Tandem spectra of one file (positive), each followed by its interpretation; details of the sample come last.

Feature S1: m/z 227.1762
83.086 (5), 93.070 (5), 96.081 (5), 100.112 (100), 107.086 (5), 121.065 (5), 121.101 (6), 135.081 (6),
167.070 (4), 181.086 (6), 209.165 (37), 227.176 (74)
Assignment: The ion is C12H23N2O2+. Retention 3 s.
Assigned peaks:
- 83.086 C6H11+
- 93.070 C7H9+
- 96.081 C6H10N+
- 100.112 C6H14N+
- 107.086 C8H11+
- 121.065 C8H9O+
- 121.101 C9H13+
- 135.081 C9H11O+ loss of C3H12N2O
- 209.165 C12H21N2O+ loss of H2O
- 227.176 precursor
Candidates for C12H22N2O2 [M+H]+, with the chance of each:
- 1,8-diazacyclotetradecane-2,7-dione, O=C1CCCCC(=O)NCCCCCCN1 0.13
- something else 0.87

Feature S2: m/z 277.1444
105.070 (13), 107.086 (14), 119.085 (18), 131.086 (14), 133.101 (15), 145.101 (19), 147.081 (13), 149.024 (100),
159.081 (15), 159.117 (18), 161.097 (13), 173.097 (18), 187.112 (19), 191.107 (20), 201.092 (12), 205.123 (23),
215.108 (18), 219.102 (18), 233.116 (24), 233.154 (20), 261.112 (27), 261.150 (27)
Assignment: The ion is C16H21O4+. Retention 6 s.
Assigned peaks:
- 105.070 C8H9+
- 107.086 C8H11+
- 119.085 C9H11+
- 131.086 C10H11+
- 133.101 C10H13+
- 145.101 C11H13+
- 147.081 C10H11O+
- 149.024 C8H5O3+
- 159.081 C11H11O+
- 159.117 C12H15+
- 161.097 C11H13O+
- 173.097 C12H13O+
- 187.112 C13H15O+ loss of C3H6O3
- 191.107 C12H15O2+ loss of C4H6O2
- 201.092 C13H13O2+ loss of C3H8O2
- 205.123 C13H17O2+ loss of C3H4O2
- 215.108 C14H15O2+ loss of C2H6O2
- 219.102 C13H15O3+ loss of C3H6O
- 233.154 C15H21O2+ loss of CO2
- 261.112 C15H17O4+ loss of CH4

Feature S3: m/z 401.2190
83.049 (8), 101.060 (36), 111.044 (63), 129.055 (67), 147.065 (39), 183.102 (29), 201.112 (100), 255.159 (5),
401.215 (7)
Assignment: The ion is C20H33O8+. Class: Carboxylic acids and derivatives. Retention 8 s.
Assigned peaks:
- 83.049 C5H7O+
- 101.060 C5H9O2+
- 111.044 C6H7O2+
- 129.055 C6H9O3+
- 147.065 C6H11O4+
- 183.102 C10H15O3+
- 201.112 C10H17O4+
- 255.159 C14H23O4+
- 401.215 precursor

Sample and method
Instrument: Q Exactive
Study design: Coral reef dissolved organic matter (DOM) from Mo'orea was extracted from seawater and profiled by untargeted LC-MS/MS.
This injection: method: Q Exactive LC-MS/MS, PPL extract; run type: blank
Data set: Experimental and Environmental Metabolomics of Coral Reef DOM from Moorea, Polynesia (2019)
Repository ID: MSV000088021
